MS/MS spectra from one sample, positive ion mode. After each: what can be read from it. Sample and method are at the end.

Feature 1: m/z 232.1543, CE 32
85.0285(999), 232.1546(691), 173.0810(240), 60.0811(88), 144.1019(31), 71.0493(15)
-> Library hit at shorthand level: CAR 4:0 | C11H22NO4 | [M]+. The spectrum gives chain length, not branching or attachment site. Compound class: acylcarnitine. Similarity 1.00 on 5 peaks. Retention time: 3.8 min.
Annotated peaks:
  60.0811 C3H10N+
  71.0493 C4H7O+
  85.0285 C4H5O2+
  144.1019 C7H14NO2+ (loss of C4H8O2)
  173.0810 C8H13O4+ (loss of C3H9N)
  232.1546 precursor

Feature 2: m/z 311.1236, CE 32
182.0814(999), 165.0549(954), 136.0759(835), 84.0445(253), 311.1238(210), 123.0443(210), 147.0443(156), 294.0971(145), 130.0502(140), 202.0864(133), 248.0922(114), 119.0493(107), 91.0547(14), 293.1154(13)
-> C14H18N2O6, seen as [M+H]+. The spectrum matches Glutamyltyrosine, NC(CCC(O)=NC(Cc1ccc(O)cc1)C(=O)O)C(=O)O (MSI level 2). Compound class: Organic acids and derivatives / Carboxylic acids and derivatives. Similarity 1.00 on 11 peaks. Retention time: 3.8 min.
Annotated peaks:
  84.0445 C4H6NO+
  119.0493 C8H7O+
  123.0443 C7H7O2+
  130.0502 C5H8NO3+
  136.0759 C8H10NO+ tyrosine immonium
  147.0443 C9H7O2+
  165.0549 C9H9O3+ from *C(Cc1ccc(O)cc1)C(=O)O
  182.0814 C9H12NO3+
  202.0864 C12H12NO2+
  248.0922 C13H14NO4+ (loss of CH5NO2)
  294.0971 C14H16NO6+ (loss of NH3)
  311.1238 precursor

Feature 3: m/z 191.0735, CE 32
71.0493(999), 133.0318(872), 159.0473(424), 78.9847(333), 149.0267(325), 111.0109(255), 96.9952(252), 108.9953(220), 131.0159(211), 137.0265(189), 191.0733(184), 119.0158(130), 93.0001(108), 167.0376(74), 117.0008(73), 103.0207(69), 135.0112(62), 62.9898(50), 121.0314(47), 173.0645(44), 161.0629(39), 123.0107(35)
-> Formula only (level 4): ion C8H15O3S+; adduct uncertain. Retention time: 3.8 min.
Annotated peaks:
  62.9898 CH3OS+
  71.0493 C4H7O+
  78.9847 CH3O2S+
  93.0001 C2H5O2S+ (loss of C6H10O)
  96.9952 CH5O3S+ (loss of C7H10)
  103.0207 C4H7OS+ (loss of C4H8O2)
  108.9953 C2H5O3S+ (loss of C6H10)
  111.0109 C2H7O3S+ (loss of C6H8)
  117.0008 C4H5O2S+ (loss of C4H10O)
  119.0158 C4H7O2S+ (loss of C4H8O)
  121.0314 C4H9O2S+ (loss of C4H6O)
  131.0159 C5H7O2S+ (loss of C3H8O)
  133.0318 C5H9O2S+ (loss of C3H6O)
  135.0112 C4H7O3S+ (loss of C4H8)
  137.0265 C4H9O3S+ (loss of C4H6)
  149.0267 C5H9O3S+ (loss of C3H6)
  159.0473 C7H11O2S+ (loss of CH4O)
  191.0733 precursor

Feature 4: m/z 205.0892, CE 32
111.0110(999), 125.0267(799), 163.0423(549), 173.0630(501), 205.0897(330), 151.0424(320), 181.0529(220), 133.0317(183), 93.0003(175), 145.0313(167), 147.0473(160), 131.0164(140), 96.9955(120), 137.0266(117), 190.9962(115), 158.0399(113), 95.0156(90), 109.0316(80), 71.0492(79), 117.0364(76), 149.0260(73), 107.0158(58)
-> Formula only (level 4): ion C9H17O3S+; adduct uncertain. Retention time: 3.8 min.
Annotated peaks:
  71.0492 C4H7O+
  93.0003 C2H5O2S+
  95.0156 C2H7O2S+
  96.9955 CH5O3S+
  107.0158 C3H7O2S+ (loss of C6H10O)
  109.0316 C3H9O2S+ (loss of C6H8O)
  111.0110 C2H7O3S+ (loss of C7H10)
  117.0364 C5H9OS+ (loss of C4H8O2)
  125.0267 C3H9O3S+ (loss of C6H8)
  131.0164 C5H7O2S+ (loss of C4H10O)
  133.0317 C5H9O2S+ (loss of C4H8O)
  137.0266 C4H9O3S+ (loss of C5H8)
  145.0313 C6H9O2S+ (loss of C3H8O)
  147.0473 C6H11O2S+ (loss of C3H6O)
  149.0260 C5H9O3S+ (loss of C4H8)
  151.0424 C5H11O3S+ (loss of C4H6)
  163.0423 C6H11O3S+ (loss of C3H6)
  173.0630 C8H13O2S+ (loss of CH4O)
  205.0897 precursor

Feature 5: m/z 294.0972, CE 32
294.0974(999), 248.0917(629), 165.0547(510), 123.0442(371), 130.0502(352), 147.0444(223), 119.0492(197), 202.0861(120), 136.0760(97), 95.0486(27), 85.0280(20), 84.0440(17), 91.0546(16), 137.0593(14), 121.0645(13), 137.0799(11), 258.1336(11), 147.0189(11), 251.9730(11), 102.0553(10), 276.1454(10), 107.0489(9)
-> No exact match. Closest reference: a known compound, O=C(O)C1CCCN1C(Cc1ccc(O)cc1)C(=O)O ([M+H]+ 280.1179), shifted by +13.9793 (+O -H2). Ion C14H16NO6+, neutral C14H15NO6. Likely change: CH2 oxidized to a carbonyl. The link is tentative. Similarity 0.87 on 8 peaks. Retention time: 3.8 min.
Annotated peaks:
  84.0440 C4H6NO+
  119.0492 C8H7O+
  123.0442 C7H7O2+
  130.0502 C5H8NO3+
  147.0444 C9H7O2+
  165.0547 C9H9O3+
  202.0861 C12H12NO2+ (loss of C2H4O4)
  248.0917 C13H14NO4+ (loss of CH2O2)
  294.0974 precursor

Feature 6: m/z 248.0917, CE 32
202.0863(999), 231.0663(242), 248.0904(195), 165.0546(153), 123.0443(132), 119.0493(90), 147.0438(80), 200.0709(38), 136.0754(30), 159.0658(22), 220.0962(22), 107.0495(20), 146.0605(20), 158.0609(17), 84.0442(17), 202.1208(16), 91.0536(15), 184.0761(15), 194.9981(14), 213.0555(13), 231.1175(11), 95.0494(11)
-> Ion formula C13H14NO4+; adduct and structure open. Likely class: Carboxylic acids and derivatives. (p = 0.95) May be an in-source fragment of scan 5. Retention time: 3.8 min.
Annotated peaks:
  119.0493 C8H7O+
  123.0443 C7H7O2+
  147.0438 C9H7O2+
  165.0546 C9H9O3+ (loss of C4H5NO)
  202.0863 C12H12NO2+ (loss of CH2O2)
  231.0663 C13H11O4+ (loss of NH3)
  248.0904 precursor

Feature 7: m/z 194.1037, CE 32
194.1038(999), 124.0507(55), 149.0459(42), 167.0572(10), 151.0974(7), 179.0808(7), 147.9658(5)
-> Ion C8H12N5O+, likely [M+H]+ of C8H11N5O; structure open. Likely class: Imidazopyrimidines. (p = 0.99). Retention time: 3.8 min.
Annotated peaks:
  124.0507 C5H6N3O+ (loss of C3H6N2)
  149.0459 C6H5N4O+ (loss of C2H7N)
  151.0974 C7H11N4+ (loss of HNCO)
  179.0808 C7H9N5O+•
  194.1038 precursor
Ranked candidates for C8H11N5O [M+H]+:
  0.24 2-(dimethylamino)-3-methyl-7H-purin-6-one, CN(C)c1nc(=O)c2[nH]cnc2n1C
  0.14 CN(C)c1nc(O)c2c(ncn2C)n1
  0.10 2-(dimethylamino)-9-methyl-1H-purin-6-one, CN(C)c1nc2c(ncn2C)c(=O)[nH]1
  0.52 something else

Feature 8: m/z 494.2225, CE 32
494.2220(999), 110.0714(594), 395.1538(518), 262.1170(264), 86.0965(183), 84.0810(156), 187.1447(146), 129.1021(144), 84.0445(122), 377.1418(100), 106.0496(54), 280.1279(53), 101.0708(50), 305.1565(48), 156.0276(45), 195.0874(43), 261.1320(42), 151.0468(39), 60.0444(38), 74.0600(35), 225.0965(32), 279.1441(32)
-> Ion C20H33N5NaO8+, likely [M+Na]+ of C20H33N5O8; structure open. (p = 0.97). Retention time: 3.8 min.
Annotated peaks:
  60.0444 C2H6NO+
  74.0600 C3H8NO+
  84.0445 C4H6NO+
  84.0810 C5H10N+
  86.0965 C5H12N+
  101.0708 C4H9N2O+
  106.0496 C3H8NO3+
  110.0714 C5H8N3+
  129.1021 C6H13N2O+
  187.1447 C9H19N2O2+
  262.1170 C11H17N3NaO3+
  279.1441 C12H23O7+
  280.1279 C11H19N3NaO4+
  305.1565 C12H26NaO7+
  395.1538 C15H24N4NaO7+ (loss of C5H9NO)
  494.2220 precursor
Ranked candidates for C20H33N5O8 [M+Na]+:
  0.13 CC(C)C(NC(=O)C(CC(=O)O)NC(=O)C(CCCCN)NC(=O)C1CCC(=O)N1)C(=O)O (in silico)
  0.87 something else

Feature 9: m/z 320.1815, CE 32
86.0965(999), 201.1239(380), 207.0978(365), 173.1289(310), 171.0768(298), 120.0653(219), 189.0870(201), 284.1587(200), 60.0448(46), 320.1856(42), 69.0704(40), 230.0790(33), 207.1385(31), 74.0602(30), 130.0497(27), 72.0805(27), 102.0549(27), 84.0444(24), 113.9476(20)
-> Ion C13H26N3O6+, likely [M+H]+ of C13H25N3O6; structure open. Likely class: Polypeptides. (p = 0.98). Retention time: 3.9 min.
Annotated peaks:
  60.0448 C2H6NO+
  86.0965 C5H12N+
  120.0653 C4H10NO3+
  171.0768 C7H11N2O3+
  173.1289 C8H17N2O2+
  189.0870 C7H13N2O4+
  201.1239 C9H17N2O3+
  207.0978 C7H15N2O5+
  320.1856 precursor
Ranked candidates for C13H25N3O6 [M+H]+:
  0.21 Leu-Ser-Thr, CC(C)CC(N)C(=O)NC(CO)C(=O)NC(C(=O)O)C(C)O
  0.04 Ile-Ser-Thr, CCC(C)C(N)C(=O)NC(CO)C(=O)NC(C(=O)O)C(C)O
  0.75 something else

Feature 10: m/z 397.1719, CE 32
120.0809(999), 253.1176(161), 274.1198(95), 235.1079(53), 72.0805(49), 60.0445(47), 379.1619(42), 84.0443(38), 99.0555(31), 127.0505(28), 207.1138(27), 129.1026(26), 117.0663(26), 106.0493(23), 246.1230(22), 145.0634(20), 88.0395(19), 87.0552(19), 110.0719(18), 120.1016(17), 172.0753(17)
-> Ion C17H25N4O7+, likely [M+H]+ of C17H24N4O7; structure open. Likely class: Polypeptides. (p = 0.99). Retention time: 3.9 min.
Annotated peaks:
  60.0445 C2H6NO+
  72.0805 C4H10N+
  120.0809 C8H10N+
  235.1079 C12H15N2O3+
  253.1176 C12H17N2O4+
  274.1198 C14H16N3O3+
  379.1619 C17H23N4O6+ (loss of H2O)
Ranked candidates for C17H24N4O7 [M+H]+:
  0.22 NCC(=O)NC(CO)C(=O)NC(Cc1ccccc1)C(=O)NC(CO)C(=O)O (in silico)
  0.78 something else

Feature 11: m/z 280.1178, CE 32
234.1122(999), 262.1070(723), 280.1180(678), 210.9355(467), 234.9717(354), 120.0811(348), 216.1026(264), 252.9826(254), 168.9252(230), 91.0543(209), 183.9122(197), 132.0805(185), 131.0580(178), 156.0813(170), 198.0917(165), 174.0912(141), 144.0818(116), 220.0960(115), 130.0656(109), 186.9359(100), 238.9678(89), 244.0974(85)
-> Ion formula C14H18NO5+; adduct and structure open. (p = 0.99). Retention time: 3.9 min.
Annotated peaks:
  91.0543 C7H7+
  120.0811 C8H10N+
  130.0656 C9H8N+
  132.0805 C9H10N+
  144.0818 C10H10N+
  156.0813 C11H10N+
  174.0912 C11H12NO+
  198.0917 C13H12NO+ (loss of CH6O4)
  216.1026 C13H14NO2+ (loss of CH2O2 + H2O)
  234.1122 C13H16NO3+ (loss of CH2O2)
  244.0974 C14H14NO3+ (loss of 2 H2O)
  262.1070 C14H16NO4+ (loss of H2O)
  280.1180 precursor

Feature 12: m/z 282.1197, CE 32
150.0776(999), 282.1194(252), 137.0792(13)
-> Ion formula C11H16N5O4+; adduct and structure open. (p = 1.00). Retention time: 3.9 min.
Annotated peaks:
  150.0776 C6H8N5+
  282.1194 precursor

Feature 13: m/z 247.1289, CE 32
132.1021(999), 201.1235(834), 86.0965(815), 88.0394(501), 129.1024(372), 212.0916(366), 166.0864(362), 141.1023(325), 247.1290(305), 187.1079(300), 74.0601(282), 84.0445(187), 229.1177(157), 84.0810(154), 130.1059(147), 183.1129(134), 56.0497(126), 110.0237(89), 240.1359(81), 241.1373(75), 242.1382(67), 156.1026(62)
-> Level 3: C10H18N2O5 | [M+H]+ | aspartylleucine or isomer | CC(C)CC(NC(=O)C(N)CC(=O)O)C(=O)O. Compound class: Organic acids and derivatives / Carboxylic acids and derivatives. Retention time: 3.9 min.
Annotated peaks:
  56.0497 C3H6N+
  74.0601 C3H8NO+
  84.0445 C4H6NO+
  84.0810 C5H10N+
  86.0965 C5H12N+
  88.0394 C3H6NO2+
  110.0237 C5H4NO2+
  129.1024 C6H13N2O+
  132.1021 C6H14NO2+
  141.1023 C7H13N2O+
  156.1026 C8H14NO2+ (loss of C2H5NO3)
  166.0864 C9H12NO2+ (loss of CH7NO3)
  183.1129 C9H15N2O2+ (loss of CH2O2 + H2O)
  187.1079 C8H15N2O3+ (loss of C2H4O2)
  201.1235 C9H17N2O3+ (loss of CH2O2)
  212.0916 C10H14NO4+ (loss of H2O + NH3)
  229.1177 C10H17N2O4+ (loss of H2O)
  247.1290 precursor

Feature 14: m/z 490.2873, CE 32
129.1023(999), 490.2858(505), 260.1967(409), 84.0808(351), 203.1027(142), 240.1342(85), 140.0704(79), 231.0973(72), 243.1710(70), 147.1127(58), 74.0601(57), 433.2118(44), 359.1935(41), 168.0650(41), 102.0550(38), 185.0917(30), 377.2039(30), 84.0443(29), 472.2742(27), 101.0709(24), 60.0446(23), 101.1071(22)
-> Ion C21H40N5O8+, likely [M+H]+ of C21H39N5O8; structure open. (p = 1.00). Retention time: 3.9 min.
Annotated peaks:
  74.0601 C3H8NO+
  84.0808 C5H10N+
  129.1023 C6H13N2O+
  140.0704 C7H10NO2+
  147.1127 C6H15N2O2+
  168.0650 C8H10NO3+
  203.1027 C8H15N2O4+
  231.0973 C9H15N2O5+
  240.1342 C11H18N3O3+
  243.1710 C12H23N2O3+
  260.1967 C12H26N3O3+
  359.1935 C15H27N4O6+
  490.2858 precursor
Ranked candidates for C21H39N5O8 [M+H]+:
  0.10 CC(C)CC(NC(=O)C(CCCCN)NC(=O)C(CCC(=O)O)NC(=O)C(N)C(C)O)C(=O)O (in silico)
  0.03 CCC(C)C(NC(=O)C(CCCCN)NC(=O)C(CCC(=O)O)NC(=O)C(N)C(C)O)C(=O)O (in silico)
  0.87 something else

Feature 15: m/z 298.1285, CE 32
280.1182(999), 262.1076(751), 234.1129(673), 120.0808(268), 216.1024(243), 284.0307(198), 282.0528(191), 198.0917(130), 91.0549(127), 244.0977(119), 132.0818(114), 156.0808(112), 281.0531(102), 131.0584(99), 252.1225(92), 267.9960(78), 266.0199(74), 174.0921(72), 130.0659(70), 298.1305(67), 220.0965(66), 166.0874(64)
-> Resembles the [M+H]+ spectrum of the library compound (O=CC(NC(Cc1ccccc1)C(=O)O)C(O)C(O)C(O)CO, m/z 328.1391); the precursor differs by -CH2O. Ion C14H20NO6+, neutral C14H19NO6. The scaffold is a hypothesis. Retention time: 3.9 min.
Annotated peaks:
  91.0549 C7H7+
  120.0808 C8H10N+
  130.0659 C9H8N+
  132.0818 C9H10N+
  156.0808 C11H10N+
  166.0874 C9H12NO2+
  174.0921 C11H12NO+
  198.0917 C13H12NO+
  216.1024 C13H14NO2+ (loss of CH6O4)
  220.0965 C12H14NO3+ (loss of C2H6O3)
  234.1129 C13H16NO3+ (loss of CH2O2 + H2O)
  244.0977 C14H14NO3+ (loss of 3 H2O)
  252.1225 C13H18NO4+ (loss of CH2O2)
  262.1076 C14H16NO4+ (loss of 2 H2O)
  280.1182 C14H18NO5+ (loss of H2O)
  298.1305 precursor

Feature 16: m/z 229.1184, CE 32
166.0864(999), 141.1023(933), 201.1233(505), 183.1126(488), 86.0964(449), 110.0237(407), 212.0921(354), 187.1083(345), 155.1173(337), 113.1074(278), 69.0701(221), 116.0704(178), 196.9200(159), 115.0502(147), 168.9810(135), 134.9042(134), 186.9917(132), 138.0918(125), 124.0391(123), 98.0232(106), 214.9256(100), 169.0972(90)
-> Ion formula C10H17N2O4+; adduct and structure open. Likely class: Carboxylic acids and derivatives. (p = 1.00). Retention time: 3.9 min.
Annotated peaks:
  69.0701 C5H9+
  86.0964 C5H12N+
  98.0232 C4H4NO2+
  110.0237 C5H4NO2+
  113.1074 C6H13N2+
  115.0502 C4H7N2O2+
  116.0704 C5H10NO2+
  124.0391 C6H6NO2+
  138.0918 C8H12NO+ (loss of C2H5NO3)
  141.1023 C7H13N2O+ (loss of C3H4O3)
  155.1173 C8H15N2O+ (loss of C2H2O3)
  166.0864 C9H12NO2+ (loss of CH5NO2)
  169.0972 C8H13N2O2+ (loss of C2H4O2)
  183.1126 C9H15N2O2+ (loss of CH2O2)
  187.1083 C8H15N2O3+ (loss of C2H2O)
  201.1233 C9H17N2O3+ (loss of CO)
  212.0921 C10H14NO4+ (loss of NH3)

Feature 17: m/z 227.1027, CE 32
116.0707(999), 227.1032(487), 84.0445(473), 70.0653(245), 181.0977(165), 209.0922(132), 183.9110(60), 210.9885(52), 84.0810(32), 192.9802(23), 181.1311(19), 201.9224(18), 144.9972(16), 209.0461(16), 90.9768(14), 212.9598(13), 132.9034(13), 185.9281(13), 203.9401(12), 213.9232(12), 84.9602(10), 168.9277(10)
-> Putatively PyroGlu-Pro (C10H14N2O4, [M+H]+): O=C1CCC(C(=O)N2CCCC2C(=O)O)N1. Compound class: Organic acids and derivatives > Carboxylic acids and derivatives. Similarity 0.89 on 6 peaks. Retention time: 4.0 min.
Annotated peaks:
  70.0653 C4H8N+ pyrrolinium (proline/pyrrolidine immonium)
  84.0445 C4H6NO+ from *C1CCC(=O)N1
  84.0810 C5H10N+
  116.0707 C5H10NO2+
  181.0977 C9H13N2O2+ (loss of CH2O2)
  209.0922 C10H13N2O3+ (loss of H2O)
  227.1032 precursor

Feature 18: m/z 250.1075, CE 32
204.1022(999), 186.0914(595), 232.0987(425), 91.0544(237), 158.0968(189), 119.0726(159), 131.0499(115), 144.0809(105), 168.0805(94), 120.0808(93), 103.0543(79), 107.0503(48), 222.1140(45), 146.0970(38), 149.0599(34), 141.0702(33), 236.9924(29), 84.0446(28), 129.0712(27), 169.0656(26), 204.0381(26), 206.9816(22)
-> Ion formula C13H16NO4+; adduct and structure open. Likely class: Carboxylic acids and derivatives. (p = 1.00). Retention time: 4.0 min.
Annotated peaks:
  91.0544 C7H7+
  103.0543 C8H7+
  107.0503 C7H7O+
  119.0726 C8H9N+•
  120.0808 C8H10N+
  131.0499 C9H7O+
  144.0809 C10H10N+
  158.0968 C11H12N+ (loss of C2H4O4)
  168.0805 C12H10N+ (loss of CH6O4)
  186.0914 C12H12NO+ (loss of CH2O2 + H2O)
  204.1022 C12H14NO2+ (loss of CH2O2)
Ranked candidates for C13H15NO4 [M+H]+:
  0.08 2-[(2-oxooxolan-3-yl)amino]-3-phenylpropanoic acid, O=C(O)C(Cc1ccccc1)NC1CCOC1=O
  0.03 2-(4-hydroxy-2-oxopyrrolidin-1-yl)-3-phenylpropanoic acid, O=C(O)C(Cc1ccccc1)N1CC(O)CC1=O
  0.89 something else

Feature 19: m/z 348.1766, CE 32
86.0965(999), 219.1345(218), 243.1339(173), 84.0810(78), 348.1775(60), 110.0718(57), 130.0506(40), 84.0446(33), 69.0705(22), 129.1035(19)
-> Ion C14H26N3O7+, likely [M+H]+ of C14H25N3O7; structure open. (p = 0.98). Retention time: 4.0 min.
Annotated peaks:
  84.0810 C5H10N+
  86.0965 C5H12N+
  110.0718 C5H8N3+
  219.1345 C9H19N2O4+
  243.1339 C11H19N2O4+
  348.1775 precursor
Ranked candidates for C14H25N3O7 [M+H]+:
  0.08 CC(C)CC(NC(=O)CCC(N)C(=O)O)C(=O)NC(CO)C(=O)O
  0.04 Ile-Glu-Ser, CCC(C)C(N)C(=O)NC(CCC(=O)O)C(=O)NC(CO)C(=O)O
  0.04 CCC(C)C(NC(=O)CCC(N)C(=O)O)C(=O)NC(CO)C(=O)O (in silico)
  0.84 something else

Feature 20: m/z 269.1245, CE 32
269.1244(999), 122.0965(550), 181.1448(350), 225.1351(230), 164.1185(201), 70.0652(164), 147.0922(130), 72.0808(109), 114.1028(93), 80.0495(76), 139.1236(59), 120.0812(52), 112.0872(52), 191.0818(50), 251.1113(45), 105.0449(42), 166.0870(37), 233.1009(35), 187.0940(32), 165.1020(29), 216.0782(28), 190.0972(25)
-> Level 4: C11H16N4O4 | [M+H]+. Retention time: 4.0 min.
Annotated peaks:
  70.0652 C4H8N+
  72.0808 C4H10N+
  80.0495 C5H6N+
  105.0449 C6H5N2+
  112.0872 C5H10N3+
  114.1028 C5H12N3+
  120.0812 C8H10N+
  122.0965 C8H12N+
  139.1236 C8H15N2+
  147.0922 C9H11N2+
  164.1185 C9H14N3+
  165.1020 C9H13N2O+
  166.0870 C9H12NO2+
  181.1448 C9H17N4+ (loss of C2O4)
  190.0972 C10H12N3O+ (loss of CH5NO3)
  191.0818 C10H11N2O2+ (loss of CH6N2O2)
  225.1351 C10H17N4O2+ (loss of CO2)
  269.1244 precursor

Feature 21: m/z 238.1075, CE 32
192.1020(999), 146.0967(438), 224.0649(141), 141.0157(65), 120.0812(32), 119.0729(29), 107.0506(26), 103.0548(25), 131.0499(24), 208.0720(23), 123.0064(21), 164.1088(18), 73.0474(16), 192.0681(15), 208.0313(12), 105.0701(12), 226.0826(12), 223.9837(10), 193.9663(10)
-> Ion C12H16NO4+, likely [M+H]+ of C12H15NO4; structure open. Likely class: Carboxylic acids and derivatives. (p = 0.98). Retention time: 4.0 min.
Annotated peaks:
  146.0967 C10H12N+ (loss of C2H4O4)
  192.1020 C11H14NO2+ (loss of CH2O2)
Ranked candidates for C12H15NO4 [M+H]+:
  0.30 1-carboxyethylphenylalanine, CC(NC(Cc1ccccc1)C(=O)O)C(=O)O
  0.70 something else

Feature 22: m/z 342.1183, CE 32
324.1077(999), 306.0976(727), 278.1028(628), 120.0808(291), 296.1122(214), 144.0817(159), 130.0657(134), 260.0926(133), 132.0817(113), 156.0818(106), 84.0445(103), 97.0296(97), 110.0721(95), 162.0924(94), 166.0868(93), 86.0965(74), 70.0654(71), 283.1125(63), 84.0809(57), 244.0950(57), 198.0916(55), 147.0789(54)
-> Ion C15H20NO8+, likely [M+H]+ of C15H19NO8; structure open. Likely class: Carboxylic acids and derivatives. (p = 0.98). Retention time: 4.0 min.
Annotated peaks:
  70.0654 C4H8N+
  84.0445 C4H6NO+
  84.0809 C5H10N+
  86.0965 C5H12N+
  120.0808 C8H10N+
  130.0657 C9H8N+
  132.0817 C9H10N+
  144.0817 C10H10N+
  156.0818 C11H10N+
  162.0924 C10H12NO+
  166.0868 C9H12NO2+
  198.0916 C13H12NO+
  260.0926 C14H14NO4+ (loss of CH6O4)
  278.1028 C14H16NO5+ (loss of CH2O2 + H2O)
  296.1122 C14H18NO6+ (loss of CH2O2)
  306.0976 C15H16NO6+ (loss of 2 H2O)
  324.1077 C15H18NO7+ (loss of H2O)
Ranked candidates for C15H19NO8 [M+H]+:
  0.15 O=C(O)C(Cc1ccccc1)NC(=O)C1OC(O)C(O)C(O)C1O (in silico)
  0.05 O=C(O)C(Cc1ccccc1)NCC(=O)C(O)C(O)C(O)C(=O)O
  0.80 something else

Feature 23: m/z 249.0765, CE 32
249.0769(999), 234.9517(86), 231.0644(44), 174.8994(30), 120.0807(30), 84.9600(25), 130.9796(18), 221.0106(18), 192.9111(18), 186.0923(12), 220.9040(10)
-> Unassigned. Retention time: 4.0 min.

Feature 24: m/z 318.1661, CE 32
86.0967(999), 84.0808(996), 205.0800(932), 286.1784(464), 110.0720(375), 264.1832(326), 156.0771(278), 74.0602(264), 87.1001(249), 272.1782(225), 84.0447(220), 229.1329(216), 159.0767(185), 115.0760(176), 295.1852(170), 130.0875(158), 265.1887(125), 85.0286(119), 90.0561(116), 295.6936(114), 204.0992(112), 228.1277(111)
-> Ion formula C13H24N3O6+; adduct and structure open. (p = 0.97). Retention time: 4.0 min.
Annotated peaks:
  74.0602 C3H8NO+
  84.0447 C4H6NO+
  84.0808 C5H10N+
  85.0286 C4H5O2+
  86.0967 C5H12N+
  110.0720 C5H8N3+
  115.0760 C6H11O2+
  156.0771 C6H10N3O2+
  159.0767 C6H11N2O3+
Ranked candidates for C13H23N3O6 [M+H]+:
  0.15 Leu-Asp-Ala, CC(C)CC(N)C(=O)NC(CC(=O)O)C(=O)NC(C)C(=O)O
  0.12 Leu-Ala-Asp, CC(C)CC(N)C(=O)NC(C)C(=O)NC(CC(=O)O)C(=O)O
  0.09 Leu-Glu-Gly, CC(C)CC(N)C(=O)NC(CCC(=O)O)C(=O)NCC(=O)O
  0.04 Leu-Gly-Glu, CC(C)CC(N)C(=O)NCC(=O)NC(CCC(=O)O)C(=O)O
  0.04 Ile-Asp-Ala, CCC(C)C(N)C(=O)NC(CC(=O)O)C(=O)NC(C)C(=O)O
  0.56 something else

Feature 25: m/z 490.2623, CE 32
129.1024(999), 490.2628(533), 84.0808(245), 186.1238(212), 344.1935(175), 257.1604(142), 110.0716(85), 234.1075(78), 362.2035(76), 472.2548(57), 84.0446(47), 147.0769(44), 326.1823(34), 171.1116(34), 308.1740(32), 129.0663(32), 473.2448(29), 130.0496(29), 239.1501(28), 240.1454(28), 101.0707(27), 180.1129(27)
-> Ion C19H36N7O8+, likely [M+H]+ of C19H35N7O8; structure open. Likely class: Polypeptides. (p = 0.99). Retention time: 4.0 min.
Annotated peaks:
  84.0446 C4H6NO+
  84.0808 C5H10N+
  110.0716 C5H8N3+
  129.1024 C6H13N2O+
  147.0769 C5H11N2O3+
  186.1238 C8H16N3O2+
  257.1604 C11H21N4O3+
  344.1935 C14H26N5O5+
  362.2035 C14H28N5O6+
  490.2628 precursor

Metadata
Sample origin: Homo sapiens
Instrument: Thermo Q Exactive HF-X Orbitrap
Birth outcome: Live birth
Material: seminal plasma
Clinical group: low semen quality
This injection: seminal quality: LSQ; chromatography: Reversed phase; Acquity UPLC HSS T3 C18 (100 x 2.1mm, 1.8um)
Project: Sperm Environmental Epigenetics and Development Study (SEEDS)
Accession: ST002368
